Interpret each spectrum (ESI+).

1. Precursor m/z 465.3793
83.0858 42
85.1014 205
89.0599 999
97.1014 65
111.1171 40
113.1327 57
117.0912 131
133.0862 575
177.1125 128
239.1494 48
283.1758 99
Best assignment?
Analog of Laureth-5 (CCCCCCCCCCCCOCCOCCOCCOCCOCCO); mass difference +58.0419, +C3H6O. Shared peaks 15, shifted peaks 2. Ion C25H53O7+, neutral C25H52O7. The scaffold is a hypothesis. RT = 659 s.
Assigned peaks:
239.1494 C10H23O6+
117.0912 C6H13O2+
113.1327 C8H17+
111.1171 C8H15+
97.1014 C7H13+
85.1014 C6H13+
83.0858 C6H11+

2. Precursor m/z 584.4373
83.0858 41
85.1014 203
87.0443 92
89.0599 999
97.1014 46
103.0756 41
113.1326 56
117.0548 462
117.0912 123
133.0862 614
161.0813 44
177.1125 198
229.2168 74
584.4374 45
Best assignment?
Likely formula C29H58O10 ([M+NH4]+, ion C29H62NO10+). Confidence 0.99. RT = 663 s.
Candidates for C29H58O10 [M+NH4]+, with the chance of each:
CCCCCCCCCCCCOCCOCCOCCOCCOCCOCCOCCOCC(=O)OC 0.18
CCCCCCCCCCOCCOCCOCCOCCOCCOCCOCCOCCC(=O)OCC 0.14
other 0.68
Assigned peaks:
584.4374 C29H62NO10+ (precursor)
229.2168 C14H29O2+
177.1125 C8H17O4+
161.0813 C7H13O4+
117.0912 C6H13O2+
117.0548 C5H9O3+
113.1326 C8H17+
103.0756 C5H11O2+
97.1014 C7H13+
89.0599 C4H9O2+
87.0443 C4H7O2+
85.1014 C6H13+
83.0858 C6H11+

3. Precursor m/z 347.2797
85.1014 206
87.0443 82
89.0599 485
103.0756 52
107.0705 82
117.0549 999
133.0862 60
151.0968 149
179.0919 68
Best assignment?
Likely formula C19H38O5 ([M+H]+, ion C19H39O5+). Confidence 0.96. RT = 673 s.
Candidates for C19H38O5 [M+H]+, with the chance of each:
methyl 2-[2-(2-dodecoxyethoxy)ethoxy]acetate, CCCCCCCCCCCCOCCOCCOCC(=O)OC 0.39
dodecyl 2-[2-(2-methoxyethoxy)ethoxy]acetate, CCCCCCCCCCCCOC(=O)COCCOCCOC 0.04
other 0.57
Assigned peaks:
179.0919 C7H15O5+
151.0968 C6H15O4+
117.0549 C5H9O3+
107.0705 C4H11O3+
103.0756 C5H11O2+
87.0443 C4H7O2+
85.1014 C6H13+

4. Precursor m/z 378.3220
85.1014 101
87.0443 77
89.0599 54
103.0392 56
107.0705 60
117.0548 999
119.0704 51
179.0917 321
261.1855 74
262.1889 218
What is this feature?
Likely formula C20H40O5 ([M+NH4]+, ion C20H44NO5+). Confidence 0.88. RT = 676 s.
Candidates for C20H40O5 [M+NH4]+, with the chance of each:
methyl 2-[2-(2-tridecoxyethoxy)ethoxy]acetate, CCCCCCCCCCCCCOCCOCCOCC(=O)OC 0.36
other 0.64
Assigned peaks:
179.0917 C7H15O5+
119.0704 C5H11O3+
117.0548 C5H9O3+
107.0705 C4H11O3+
103.0392 C4H7O3+
87.0443 C4H7O2+
85.1014 C6H13+

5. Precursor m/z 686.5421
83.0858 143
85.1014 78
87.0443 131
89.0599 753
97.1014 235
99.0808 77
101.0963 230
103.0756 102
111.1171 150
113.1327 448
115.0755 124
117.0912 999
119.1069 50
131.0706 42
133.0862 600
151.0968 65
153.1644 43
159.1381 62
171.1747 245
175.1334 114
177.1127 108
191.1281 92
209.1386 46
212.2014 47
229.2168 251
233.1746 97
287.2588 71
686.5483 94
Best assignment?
Likely formula C35H72O11 ([M+NH4]+, ion C35H76NO11+). Likely class: Organooxygen compounds. Confidence 0.96. RT = 677 s.
Candidates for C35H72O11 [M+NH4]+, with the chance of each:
CCCCCCCCOCC(C)OCC(C)OCC(C)OCC(C)OCC(C)OCC(C)OCC(C)OCCOCCOCCO (in silico) 0.12
other 0.88
Assigned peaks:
686.5483 C35H76NO11+ (precursor)
287.2588 C17H35O3+
233.1746 C12H25O4+
229.2168 C14H29O2+
212.2014 C13H26NO+
209.1386 C9H21O5+
191.1281 C9H19O4+
177.1127 C8H17O4+
175.1334 C9H19O3+
171.1747 C11H23O+
159.1381 C9H19O2+
153.1644 C11H21+
151.0968 C6H15O4+
131.0706 C6H11O3+
119.1069 C6H15O2+
117.0912 C6H13O2+
115.0755 C6H11O2+
113.1327 C8H17+
111.1171 C8H15+
103.0756 C5H11O2+
101.0963 C6H13O+
99.0808 C6H11O+
97.1014 C7H13+
89.0599 C4H9O2+
87.0443 C4H7O2+
85.1014 C6H13+
83.0858 C6H11+

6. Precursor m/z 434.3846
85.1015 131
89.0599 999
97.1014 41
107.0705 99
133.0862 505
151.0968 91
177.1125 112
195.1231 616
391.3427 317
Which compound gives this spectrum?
Ion formula C24H52NO5+; adduct and structure open. Likely class: Organooxygen compounds. Confidence 0.99. RT = 682 s.
Assigned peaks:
391.3427 C22H47O5+ (loss of C2H5N)
195.1231 C8H19O5+
151.0968 C6H15O4+
107.0705 C4H11O3+
97.1014 C7H13+
85.1015 C6H13+

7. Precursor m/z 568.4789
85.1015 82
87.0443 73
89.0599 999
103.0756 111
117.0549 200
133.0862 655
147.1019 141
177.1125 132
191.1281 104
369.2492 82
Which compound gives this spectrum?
Likely formula C30H62O8 ([M+NH4]+, ion C30H66NO8+). Likely class: Organooxygen compounds. Confidence 0.98. RT = 691 s.
Candidates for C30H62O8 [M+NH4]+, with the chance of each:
CCCCCCCCCCCCCOCC(C)OCC(C)OCC(C)OCCOCCOCCOCCO 0.21
CCCCCCCCCCCCCOCCOCC(C)OCC(C)OCC(C)OCCOCCOCCO (in silico) 0.03
other 0.76
Assigned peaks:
369.2492 C17H37O8+
191.1281 C9H19O4+
147.1019 C7H15O3+
117.0549 C5H9O3+
103.0756 C5H11O2+
87.0443 C4H7O2+
85.1015 C6H13+

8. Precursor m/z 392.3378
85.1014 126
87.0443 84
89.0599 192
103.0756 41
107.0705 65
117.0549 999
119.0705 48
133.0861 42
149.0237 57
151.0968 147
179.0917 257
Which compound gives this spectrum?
Likely formula C21H42O5 ([M+NH4]+, ion C21H46NO5+). Confidence 0.86. RT = 697 s.
Candidates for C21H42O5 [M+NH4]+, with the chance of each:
CCCCCCCCCCCCCCOCCOCCOCC(=O)OC (in silico) 0.17
other 0.83
Assigned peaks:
179.0917 C7H15O5+
151.0968 C6H15O4+
119.0705 C5H11O3+
117.0549 C5H9O3+
107.0705 C4H11O3+
103.0756 C5H11O2+
87.0443 C4H7O2+
85.1014 C6H13+

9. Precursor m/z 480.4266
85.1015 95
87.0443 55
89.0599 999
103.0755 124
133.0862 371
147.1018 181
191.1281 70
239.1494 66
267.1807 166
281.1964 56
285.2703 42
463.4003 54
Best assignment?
Likely formula C26H54O6 ([M+NH4]+, ion C26H58NO6+). Likely class: Organooxygen compounds. Confidence 0.95. RT = 697 s.
Candidates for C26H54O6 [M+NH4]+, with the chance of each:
CCCCCCCCCCCCCCOCC(C)OCC(C)OCCOCCOCCO 0.21
2-[2-[2-[2-(2-hexadecoxyethoxy)ethoxy]ethoxy]ethoxy]ethanol, CCCCCCCCCCCCCCCCOCCOCCOCCOCCOCCO 0.04
other 0.75
Assigned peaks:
463.4003 C26H55O6+ (loss of NH3)
281.1964 C13H29O6+
267.1807 C12H27O6+
239.1494 C10H23O6+
191.1281 C9H19O4+
147.1018 C7H15O3+
103.0755 C5H11O2+
87.0443 C4H7O2+
85.1015 C6H13+

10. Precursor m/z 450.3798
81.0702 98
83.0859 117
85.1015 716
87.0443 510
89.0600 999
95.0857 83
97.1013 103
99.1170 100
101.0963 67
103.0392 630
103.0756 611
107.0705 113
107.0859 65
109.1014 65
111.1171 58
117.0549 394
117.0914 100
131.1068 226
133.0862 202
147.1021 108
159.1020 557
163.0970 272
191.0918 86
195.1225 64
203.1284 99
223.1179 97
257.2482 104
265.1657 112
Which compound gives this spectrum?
Likely formula C24H48O6 ([M+NH4]+, ion C24H52NO6+). Confidence 0.97. RT = 700 s.
Assigned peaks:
265.1657 C12H25O6+
257.2482 C16H33O2+
223.1179 C9H19O6+
203.1284 C10H19O4+
195.1225 C8H19O5+
191.0918 C8H15O5+
163.0970 C7H15O4+
159.1020 C8H15O3+
147.1021 C7H15O3+
131.1068 C7H15O2+
117.0914 C6H13O2+
117.0549 C5H9O3+
111.1171 C8H15+
109.1014 C8H13+
107.0859 C8H11+
107.0705 C4H11O3+
103.0756 C5H11O2+
103.0392 C4H7O3+
101.0963 C6H13O+
99.1170 C7H15+
97.1013 C7H13+
95.0857 C7H11+
87.0443 C4H7O2+
85.1015 C6H13+
83.0859 C6H11+
81.0702 C6H9+

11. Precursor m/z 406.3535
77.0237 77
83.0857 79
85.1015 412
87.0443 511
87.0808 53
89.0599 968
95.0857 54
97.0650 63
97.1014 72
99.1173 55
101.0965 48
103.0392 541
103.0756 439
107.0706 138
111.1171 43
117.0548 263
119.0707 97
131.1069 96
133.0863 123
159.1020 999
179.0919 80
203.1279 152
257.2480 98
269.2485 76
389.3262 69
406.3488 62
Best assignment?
Likely formula C22H44O5 ([M+NH4]+, ion C22H48NO5+). Confidence 0.99. RT = 701 s.
Assigned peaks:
406.3488 C22H48NO5+ (precursor)
389.3262 C22H45O5+ (loss of NH3)
257.2480 C16H33O2+
203.1279 C10H19O4+
179.0919 C7H15O5+
159.1020 C8H15O3+
131.1069 C7H15O2+
119.0707 C5H11O3+
117.0548 C5H9O3+
111.1171 C8H15+
107.0706 C4H11O3+
103.0756 C5H11O2+
103.0392 C4H7O3+
101.0965 C6H13O+
99.1173 C7H15+
97.1014 C7H13+
97.0650 C6H9O+
95.0857 C7H11+
87.0808 C5H11O+
87.0443 C4H7O2+
85.1015 C6H13+
83.0857 C6H11+
77.0237 C2H5O3+

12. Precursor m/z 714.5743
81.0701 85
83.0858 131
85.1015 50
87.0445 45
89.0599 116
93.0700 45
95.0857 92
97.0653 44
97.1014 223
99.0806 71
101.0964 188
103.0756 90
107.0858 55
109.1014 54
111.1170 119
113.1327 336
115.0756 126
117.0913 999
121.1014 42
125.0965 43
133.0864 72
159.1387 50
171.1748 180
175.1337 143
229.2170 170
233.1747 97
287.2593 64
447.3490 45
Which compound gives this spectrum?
Likely formula C37H76O11 ([M+NH4]+, ion C37H80NO11+). Likely class: Organooxygen compounds. Confidence 0.90. RT = 706 s.
Assigned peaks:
287.2593 C17H35O3+
233.1747 C12H25O4+
229.2170 C14H29O2+
175.1337 C9H19O3+
171.1748 C11H23O+
159.1387 C9H19O2+
125.0965 C8H13O+
121.1014 C9H13+
117.0913 C6H13O2+
115.0756 C6H11O2+
113.1327 C8H17+
111.1170 C8H15+
109.1014 C8H13+
107.0858 C8H11+
103.0756 C5H11O2+
101.0964 C6H13O+
99.0806 C6H11O+
97.1014 C7H13+
97.0653 C6H9O+
95.0857 C7H11+
93.0700 C7H9+
87.0445 C4H7O2+
85.1015 C6H13+
83.0858 C6H11+
81.0701 C6H9+

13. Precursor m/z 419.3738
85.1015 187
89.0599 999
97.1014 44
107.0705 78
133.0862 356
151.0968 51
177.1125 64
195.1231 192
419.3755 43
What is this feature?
Ion formula C24H51O5+; adduct and structure open. Likely class: Organooxygen compounds. Confidence 1.00. RT = 714 s.
Assigned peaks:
419.3755 C24H51O5+ (precursor)
195.1231 C8H19O5+
151.0968 C6H15O4+
107.0705 C4H11O3+
97.1014 C7H13+
85.1015 C6H13+

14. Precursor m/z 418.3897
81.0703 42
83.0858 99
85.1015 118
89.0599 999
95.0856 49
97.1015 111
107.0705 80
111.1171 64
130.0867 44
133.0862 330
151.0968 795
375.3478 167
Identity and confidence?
Likely formula C24H48O4 ([M+NH4]+, ion C24H52NO4+). Likely class: Organooxygen compounds. Confidence 0.97. RT = 717 s.
Candidates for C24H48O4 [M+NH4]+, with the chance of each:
2-[2-[2-[(Z)-octadec-9-enoxy]ethoxy]ethoxy]ethanol, CCCCCCCCC=CCCCCCCCCOCCOCCOCCO 0.44
other 0.56
Assigned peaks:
375.3478 C22H47O4+ (loss of C2H5N)
151.0968 C6H15O4+
111.1171 C8H15+
107.0705 C4H11O3+
97.1015 C7H13+
95.0856 C7H11+
85.1015 C6H13+
83.0858 C6H11+
81.0703 C6H9+

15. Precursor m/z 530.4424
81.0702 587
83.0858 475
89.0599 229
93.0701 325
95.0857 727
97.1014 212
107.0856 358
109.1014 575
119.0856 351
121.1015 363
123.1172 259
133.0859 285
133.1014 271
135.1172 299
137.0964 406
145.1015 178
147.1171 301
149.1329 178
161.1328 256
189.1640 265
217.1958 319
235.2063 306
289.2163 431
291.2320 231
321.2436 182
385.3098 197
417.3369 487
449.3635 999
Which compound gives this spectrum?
Likely formula C30H56O6 ([M+NH4]+, ion C30H60NO6+). Confidence 0.98. RT = 721 s.
Assigned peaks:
449.3635 C28H49O4+ (loss of C2H11NO2)
417.3369 C27H45O3+
291.2320 C19H31O2+
289.2163 C19H29O2+
235.2063 C16H27O+
217.1958 C16H25+
189.1640 C14H21+
161.1328 C12H17+
149.1329 C11H17+
147.1171 C11H15+
145.1015 C11H13+
137.0964 C9H13O+
135.1172 C10H15+
123.1172 C9H15+
121.1015 C9H13+
119.0856 C9H11+
109.1014 C8H13+
107.0856 C8H11+
97.1014 C7H13+
95.0857 C7H11+
93.0701 C7H9+
83.0858 C6H11+
81.0702 C6H9+

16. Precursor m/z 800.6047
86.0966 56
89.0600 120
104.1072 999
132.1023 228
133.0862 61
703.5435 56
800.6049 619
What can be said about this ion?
Ion formula C48H82NO8+; adduct and structure open. Likely class: Glycerolipids. Confidence 1.00. RT = 723 s.
Assigned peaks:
800.6049 C48H82NO8+ (precursor)
132.1023 C6H14NO2+
104.1072 C5H14NO+
86.0966 C5H12N+

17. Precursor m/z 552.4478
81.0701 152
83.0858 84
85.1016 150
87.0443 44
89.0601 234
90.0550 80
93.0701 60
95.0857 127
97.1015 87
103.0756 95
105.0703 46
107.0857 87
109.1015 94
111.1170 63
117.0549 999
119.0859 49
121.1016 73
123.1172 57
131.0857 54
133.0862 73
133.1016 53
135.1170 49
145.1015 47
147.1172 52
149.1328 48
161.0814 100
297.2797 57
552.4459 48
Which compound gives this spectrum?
Ion formula C29H62NO8+; adduct and structure open. Another ion of the same compound would help confirm this. Confidence 0.91. RT = 724 s.
Assigned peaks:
552.4459 C29H62NO8+ (precursor)
297.2797 C19H37O2+
161.0814 C7H13O4+
149.1328 C11H17+
147.1172 C11H15+
145.1015 C11H13+
135.1170 C10H15+
131.0857 C10H11+
123.1172 C9H15+
121.1016 C9H13+
119.0859 C9H11+
117.0549 C5H9O3+
111.1170 C8H15+
109.1015 C8H13+
107.0857 C8H11+
105.0703 C8H9+
103.0756 C5H11O2+
97.1015 C7H13+
95.0857 C7H11+
93.0701 C7H9+
90.0550 C3H8NO2+
87.0443 C4H7O2+
85.1016 C6H13+
83.0858 C6H11+
81.0701 C6H9+

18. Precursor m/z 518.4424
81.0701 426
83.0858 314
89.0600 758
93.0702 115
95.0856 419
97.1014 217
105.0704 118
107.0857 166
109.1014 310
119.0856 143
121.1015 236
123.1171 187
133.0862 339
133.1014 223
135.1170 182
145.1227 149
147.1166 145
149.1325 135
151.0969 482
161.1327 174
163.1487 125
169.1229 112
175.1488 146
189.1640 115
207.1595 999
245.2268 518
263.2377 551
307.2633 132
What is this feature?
Likely formula C29H56O6 ([M+NH4]+, ion C29H60NO6+). Likely class: Fatty Acyls. Confidence 0.96. RT = 724 s.
Assigned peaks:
263.2377 C18H31O+
245.2268 C18H29+
207.1595 C10H23O4+
189.1640 C14H21+
175.1488 C13H19+
169.1229 C10H17O2+
163.1487 C12H19+
161.1327 C12H17+
151.0969 C6H15O4+
149.1325 C11H17+
147.1166 C11H15+
145.1227 C8H17O2+
135.1170 C10H15+
123.1171 C9H15+
121.1015 C9H13+
119.0856 C9H11+
109.1014 C8H13+
107.0857 C8H11+
105.0704 C8H9+
97.1014 C7H13+
95.0856 C7H11+
93.0702 C7H9+
83.0858 C6H11+
81.0701 C6H9+

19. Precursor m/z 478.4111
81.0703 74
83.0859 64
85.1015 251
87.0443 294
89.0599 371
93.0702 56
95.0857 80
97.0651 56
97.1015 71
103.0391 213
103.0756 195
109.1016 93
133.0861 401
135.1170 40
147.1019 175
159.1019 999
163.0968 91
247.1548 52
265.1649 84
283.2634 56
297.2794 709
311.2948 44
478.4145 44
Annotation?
Likely formula C26H52O6 ([M+NH4]+, ion C26H56NO6+). Confidence 0.96. RT = 729 s.
Assigned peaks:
478.4145 C26H56NO6+ (precursor)
265.1649 C12H25O6+
247.1548 C12H23O5+
163.0968 C7H15O4+
159.1019 C8H15O3+
147.1019 C7H15O3+
135.1170 C10H15+
109.1016 C8H13+
103.0756 C5H11O2+
103.0391 C4H7O3+
97.1015 C7H13+
97.0651 C6H9O+
95.0857 C7H11+
93.0702 C7H9+
87.0443 C4H7O2+
85.1015 C6H13+
83.0859 C6H11+
81.0703 C6H9+

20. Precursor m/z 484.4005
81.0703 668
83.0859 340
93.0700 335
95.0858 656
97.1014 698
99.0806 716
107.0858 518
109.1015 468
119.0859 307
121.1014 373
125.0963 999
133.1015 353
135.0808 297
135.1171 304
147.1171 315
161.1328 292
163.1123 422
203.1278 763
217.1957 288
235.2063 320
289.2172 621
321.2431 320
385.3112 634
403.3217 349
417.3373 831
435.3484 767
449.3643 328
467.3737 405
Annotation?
Tentative composition C28H54NO5+. Confidence 0.88. RT = 733 s.
Assigned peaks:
467.3737 C28H51O5+ (loss of NH3)
449.3643 C28H49O4+ (loss of H2O + NH3)
435.3484 C27H47O4+ (loss of CH7NO)
417.3373 C27H45O3+ (loss of CH9NO2)
403.3217 C26H43O3+ (loss of C2H11NO2)
385.3112 C26H41O2+ (loss of C2H13NO3)
235.2063 C16H27O+
217.1957 C16H25+
203.1278 C10H19O4+
163.1123 C11H15O+
161.1328 C12H17+
147.1171 C11H15+
135.1171 C10H15+
135.0808 C9H11O+
125.0963 C8H13O+
121.1014 C9H13+
119.0859 C9H11+
109.1015 C8H13+
107.0858 C8H11+
99.0806 C6H11O+
97.1014 C7H13+
95.0858 C7H11+
93.0700 C7H9+
83.0859 C6H11+
81.0703 C6H9+

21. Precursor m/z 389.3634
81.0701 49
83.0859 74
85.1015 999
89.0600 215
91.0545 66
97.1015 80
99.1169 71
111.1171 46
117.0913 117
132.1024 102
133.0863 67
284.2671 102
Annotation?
Likely formula C23H48O4 ([M+H]+, ion C23H49O4+). Confidence 0.92. RT = 739 s.
Candidates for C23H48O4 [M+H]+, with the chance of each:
2-[2-(2-heptadecoxyethoxy)ethoxy]ethanol, CCCCCCCCCCCCCCCCCOCCOCCOCCO 0.26
other 0.74
Assigned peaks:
117.0913 C6H13O2+
111.1171 C8H15+
99.1169 C7H15+
97.1015 C7H13+
91.0545 C7H7+
85.1015 C6H13+
83.0859 C6H11+
81.0701 C6H9+

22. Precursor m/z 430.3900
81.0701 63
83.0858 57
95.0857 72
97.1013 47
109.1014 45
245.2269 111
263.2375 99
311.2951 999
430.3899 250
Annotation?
Ion formula C25H52NO4+; adduct and structure open. Confidence 0.99. RT = 747 s.
Assigned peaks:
430.3899 C25H52NO4+ (precursor)
311.2951 C20H39O2+
109.1014 C8H13+
97.1013 C7H13+
95.0857 C7H11+
83.0858 C6H11+
81.0701 C6H9+

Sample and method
Source given for the study: environmental samples
Mass spectrometer: Q Exactive
Material: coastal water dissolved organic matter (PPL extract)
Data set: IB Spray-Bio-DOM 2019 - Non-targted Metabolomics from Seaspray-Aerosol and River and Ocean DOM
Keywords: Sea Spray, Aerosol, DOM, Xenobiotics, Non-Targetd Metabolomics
